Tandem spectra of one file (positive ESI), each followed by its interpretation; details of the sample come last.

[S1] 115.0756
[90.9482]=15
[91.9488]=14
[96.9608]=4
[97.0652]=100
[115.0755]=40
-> Ion C6H11O2+, likely [M+H]+ of C6H10O2; structure open. (p = 0.95). RT = 1.6 min.
Peak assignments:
97.0652 C6H9O+
115.0755 C6H11O2+ (precursor)
Chance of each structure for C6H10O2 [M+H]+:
2-Hexenoic acid, CCCC=CC(=O)O 13%
Hexane-2,5-dione, CC(=O)CCC(C)=O 7%
4-Methyl-2-pentenoic acid, CC(C)C=CC(=O)O 4%
5-Hexanolide, CC1CCCC(=O)O1 4%
Cyclopentanecarboxylic acid, O=C(O)C1CCCC1 3%
something else 69%

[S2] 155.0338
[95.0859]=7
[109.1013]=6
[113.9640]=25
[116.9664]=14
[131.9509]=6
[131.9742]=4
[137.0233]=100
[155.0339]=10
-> Ion C7H7O4+, likely [M+H]+ of C7H6O4; structure open. Likely class: Benzene and substituted derivatives. (p = 1.00). RT = 1.6 min.
Peak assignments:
137.0233 C7H5O3+
155.0339 C7H7O4+ (precursor)
Chance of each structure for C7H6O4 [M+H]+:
2,5-dihydroxybenzoic acid, O=C(O)c1cc(O)ccc1O 15%
2,3-Dihydroxybenzoic acid, O=C(O)c1cccc(O)c1O 12%
2,6-Dihydroxybenzoic acid, O=C(O)c1c(O)cccc1O 6%
2,4-Dihydroxybenzoic acid, O=C(O)c1ccc(O)cc1O 6%
something else 61%

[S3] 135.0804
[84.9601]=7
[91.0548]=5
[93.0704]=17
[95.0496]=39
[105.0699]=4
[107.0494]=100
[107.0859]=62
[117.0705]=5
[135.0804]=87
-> Ion formula C9H11O+; adduct and structure open. Likely class: Phenol ethers. (p = 1.00). RT = 1.7 min.
Peak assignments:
91.0548 C7H7+
93.0704 C7H9+
95.0496 C6H7O+
105.0699 C8H9+
107.0494 C7H7O+
107.0859 C8H11+
117.0705 C9H9+
135.0804 C9H11O+ (precursor)

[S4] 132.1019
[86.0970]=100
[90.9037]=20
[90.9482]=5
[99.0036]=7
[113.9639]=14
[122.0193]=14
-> Ion C6H14NO2+, likely [M+H]+ of C6H13NO2; structure open. Likely class: Carboxylic acids and derivatives. (p = 0.97). RT = 1.7 min.
Peak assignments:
86.0970 C5H12N+
Chance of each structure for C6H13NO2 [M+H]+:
Leucine, CC(C)CC(N)C(=O)O 32%
Isoleucine, CCC(C)C(N)C(=O)O 10%
something else 58%

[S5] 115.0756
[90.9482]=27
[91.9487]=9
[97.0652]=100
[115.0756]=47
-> Ion C6H11O2+, likely [M+H]+ of C6H10O2; structure open. (p = 0.95). RT = 1.7 min.
Peak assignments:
97.0652 C6H9O+
115.0756 C6H11O2+ (precursor)
Chance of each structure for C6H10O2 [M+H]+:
2-Hexenoic acid, CCCC=CC(=O)O 13%
Hexane-2,5-dione, CC(=O)CCC(C)=O 7%
4-Methyl-2-pentenoic acid, CC(C)C=CC(=O)O 4%
5-Hexanolide, CC1CCCC(=O)O1 4%
Cyclopentanecarboxylic acid, O=C(O)C1CCCC1 3%
something else 69%

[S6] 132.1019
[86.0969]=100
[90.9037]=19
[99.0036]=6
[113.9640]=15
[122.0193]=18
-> Ion C6H14NO2+, likely [M+H]+ of C6H13NO2; structure open. Likely class: Carboxylic acids and derivatives. (p = 0.97). RT = 1.8 min.
Peak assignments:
86.0969 C5H12N+
Chance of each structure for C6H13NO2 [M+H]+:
Leucine, CC(C)CC(N)C(=O)O 32%
Isoleucine, CCC(C)C(N)C(=O)O 10%
something else 58%

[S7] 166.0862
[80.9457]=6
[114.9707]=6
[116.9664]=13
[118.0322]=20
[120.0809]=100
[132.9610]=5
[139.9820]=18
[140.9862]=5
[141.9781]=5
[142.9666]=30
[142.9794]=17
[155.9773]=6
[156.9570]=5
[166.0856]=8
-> Ion formula C9H12NO2+; adduct and structure open. (p = 1.00). RT = 1.9 min.
Peak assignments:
120.0809 C8H10N+
166.0856 C9H12NO2+ (precursor)
Chance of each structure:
Cinnamic acid, O=C(O)C=Cc1ccccc1 as [M+NH4]+ 23%
Phenylalanine, NC(Cc1ccccc1)C(=O)O as [M+H]+ 7%
something else 70%

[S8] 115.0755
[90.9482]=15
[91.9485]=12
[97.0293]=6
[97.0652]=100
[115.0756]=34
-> Ion C6H11O2+, likely [M+H]+ of C6H10O2; structure open. (p = 0.95). RT = 1.9 min.
Peak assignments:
97.0652 C6H9O+
115.0756 C6H11O2+ (precursor)
Chance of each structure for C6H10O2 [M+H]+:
2-Hexenoic acid, CCCC=CC(=O)O 13%
Hexane-2,5-dione, CC(=O)CCC(C)=O 7%
4-Methyl-2-pentenoic acid, CC(C)C=CC(=O)O 4%
5-Hexanolide, CC1CCCC(=O)O1 4%
Cyclopentanecarboxylic acid, O=C(O)C1CCCC1 3%
something else 69%

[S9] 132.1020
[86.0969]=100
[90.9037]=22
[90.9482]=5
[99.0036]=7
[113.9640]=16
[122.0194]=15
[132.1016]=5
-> Ion C6H14NO2+, likely [M+H]+ of C6H13NO2; structure open. Likely class: Carboxylic acids and derivatives. (p = 0.97). RT = 1.9 min.
Peak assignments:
86.0969 C5H12N+
132.1016 C6H14NO2+ (precursor)
Chance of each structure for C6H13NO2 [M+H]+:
Leucine, CC(C)CC(N)C(=O)O 32%
Isoleucine, CCC(C)C(N)C(=O)O 10%
something else 58%

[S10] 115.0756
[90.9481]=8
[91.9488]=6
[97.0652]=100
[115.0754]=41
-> Ion C6H11O2+, likely [M+H]+ of C6H10O2; structure open. (p = 0.95). RT = 2.0 min.
Peak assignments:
97.0652 C6H9O+
115.0754 C6H11O2+ (precursor)
Chance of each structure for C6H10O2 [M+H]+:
2-Hexenoic acid, CCCC=CC(=O)O 13%
Hexane-2,5-dione, CC(=O)CCC(C)=O 7%
4-Methyl-2-pentenoic acid, CC(C)C=CC(=O)O 4%
5-Hexanolide, CC1CCCC(=O)O1 4%
Cyclopentanecarboxylic acid, O=C(O)C1CCCC1 3%
something else 69%

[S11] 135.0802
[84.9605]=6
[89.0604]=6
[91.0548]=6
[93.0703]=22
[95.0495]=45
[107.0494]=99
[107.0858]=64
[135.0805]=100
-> Ion formula C9H11O+; adduct and structure open. Likely class: Phenol ethers. (p = 1.00). RT = 2.0 min.
Peak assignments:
91.0548 C7H7+
93.0703 C7H9+
95.0495 C6H7O+
107.0494 C7H7O+
107.0858 C8H11+
135.0805 C9H11O+ (precursor)

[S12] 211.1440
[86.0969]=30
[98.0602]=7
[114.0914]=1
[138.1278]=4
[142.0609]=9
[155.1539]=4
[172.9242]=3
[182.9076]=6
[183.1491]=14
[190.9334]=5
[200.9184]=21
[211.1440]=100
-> Ion C11H19N2O2+, likely [M+H]+ of C11H18N2O2; structure open. Likely class: Carboxylic acids and derivatives. (p = 0.97). RT = 2.1 min.
Peak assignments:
86.0969 C5H12N+
98.0602 C5H8NO+
114.0914 C6H12NO+
138.1278 C9H16N+
155.1539 C9H19N2+
183.1491 C10H19N2O+
211.1440 C11H19N2O2+ (precursor)
Chance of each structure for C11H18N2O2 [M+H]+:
Cyclo(proline-leucine), CC(C)CC1NC(=O)C2CCCN2C1=O 24%
CCCCC1NC(=O)C2CCCN2C1=O 4%
something else 72%

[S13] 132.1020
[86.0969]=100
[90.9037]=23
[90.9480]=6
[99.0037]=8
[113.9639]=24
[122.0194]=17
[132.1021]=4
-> Ion C6H14NO2+, likely [M+H]+ of C6H13NO2; structure open. Likely class: Carboxylic acids and derivatives. (p = 0.96). RT = 2.2 min.
Peak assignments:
86.0969 C5H12N+
132.1021 C6H14NO2+ (precursor)
Chance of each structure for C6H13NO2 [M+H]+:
Leucine, CC(C)CC(N)C(=O)O 32%
Isoleucine, CCC(C)C(N)C(=O)O 10%
something else 58%

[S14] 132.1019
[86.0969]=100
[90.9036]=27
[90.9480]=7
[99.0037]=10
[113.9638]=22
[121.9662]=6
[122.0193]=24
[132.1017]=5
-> Ion C6H14NO2+, likely [M+H]+ of C6H13NO2; structure open. Likely class: Carboxylic acids and derivatives. (p = 0.96). RT = 2.3 min.
Peak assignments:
86.0969 C5H12N+
132.1017 C6H14NO2+ (precursor)
Chance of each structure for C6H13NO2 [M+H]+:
Leucine, CC(C)CC(N)C(=O)O 32%
Isoleucine, CCC(C)C(N)C(=O)O 10%
something else 58%

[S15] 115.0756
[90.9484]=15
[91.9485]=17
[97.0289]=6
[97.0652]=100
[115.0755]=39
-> Ion C6H11O2+, likely [M+H]+ of C6H10O2; structure open. (p = 0.95). RT = 2.4 min.
Peak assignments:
97.0652 C6H9O+
115.0755 C6H11O2+ (precursor)
Chance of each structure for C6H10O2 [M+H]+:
2-Hexenoic acid, CCCC=CC(=O)O 13%
Hexane-2,5-dione, CC(=O)CCC(C)=O 7%
4-Methyl-2-pentenoic acid, CC(C)C=CC(=O)O 4%
5-Hexanolide, CC1CCCC(=O)O1 4%
Cyclopentanecarboxylic acid, O=C(O)C1CCCC1 3%
something else 69%

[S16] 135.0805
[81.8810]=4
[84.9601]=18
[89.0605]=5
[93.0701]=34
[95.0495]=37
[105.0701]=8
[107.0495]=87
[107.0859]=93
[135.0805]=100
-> Ion formula C9H11O+; adduct and structure open. (p = 1.00). RT = 2.4 min.
Peak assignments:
93.0701 C7H9+
95.0495 C6H7O+
105.0701 C8H9+
107.0495 C7H7O+
107.0859 C8H11+
135.0805 C9H11O+ (precursor)

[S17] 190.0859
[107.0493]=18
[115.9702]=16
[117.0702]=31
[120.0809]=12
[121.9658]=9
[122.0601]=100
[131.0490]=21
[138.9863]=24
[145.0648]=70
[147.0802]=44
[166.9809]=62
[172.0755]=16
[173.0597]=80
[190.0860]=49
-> Ion formula C11H12NO2+; adduct and structure open. (p = 0.99). RT = 2.6 min.
Peak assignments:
107.0493 C7H7O+
117.0702 C9H9+
120.0809 C8H10N+
122.0601 C7H8NO+
131.0490 C9H7O+
145.0648 C10H9O+
147.0802 C10H11O+
172.0755 C11H10NO+
173.0597 C11H9O2+
190.0860 C11H12NO2+ (precursor)

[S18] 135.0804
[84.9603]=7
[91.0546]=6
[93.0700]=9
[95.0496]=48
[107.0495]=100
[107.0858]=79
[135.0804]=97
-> Ion formula C9H11O+; adduct and structure open. Likely class: Phenol ethers. (p = 1.00). RT = 2.6 min.
Peak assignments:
91.0546 C7H7+
93.0700 C7H9+
95.0496 C6H7O+
107.0495 C7H7O+
107.0858 C8H11+
135.0804 C9H11O+ (precursor)

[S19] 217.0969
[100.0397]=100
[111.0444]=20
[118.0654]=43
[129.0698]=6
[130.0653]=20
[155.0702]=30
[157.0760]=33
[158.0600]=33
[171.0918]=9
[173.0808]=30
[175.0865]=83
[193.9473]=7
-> Ion formula C12H13N2O2+; adduct and structure open. Likely class: Indoles and derivatives. (p = 1.00). RT = 2.7 min.
Peak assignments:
100.0397 C4H6NO2+
111.0444 C6H7O2+
118.0654 C8H8N+
129.0698 C10H9+
130.0653 C9H8N+
157.0760 C10H9N2+
158.0600 C10H8NO+
171.0918 C11H11N2+
175.0865 C10H11N2O+

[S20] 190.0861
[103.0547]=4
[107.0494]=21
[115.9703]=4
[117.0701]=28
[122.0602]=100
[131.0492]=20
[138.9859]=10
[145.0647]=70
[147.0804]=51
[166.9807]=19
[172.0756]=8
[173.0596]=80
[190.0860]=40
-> Ion formula C11H12NO2+; adduct and structure open. (p = 0.99). RT = 2.8 min.
Peak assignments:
103.0547 C8H7+
107.0494 C7H7O+
117.0701 C9H9+
122.0602 C7H8NO+
131.0492 C9H7O+
145.0647 C10H9O+
147.0804 C10H11O+
172.0756 C11H10NO+
173.0596 C11H9O2+
190.0860 C11H12NO2+ (precursor)

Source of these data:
Organism: Streptomyces albus
Instrument: Q Exactive
Preparation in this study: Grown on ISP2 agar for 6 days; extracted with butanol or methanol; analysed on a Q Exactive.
Strain: ATCC 21838
Medium: ISP2 agar
Time: 6 days
Data set: Streptomyces albus ATCC 21838
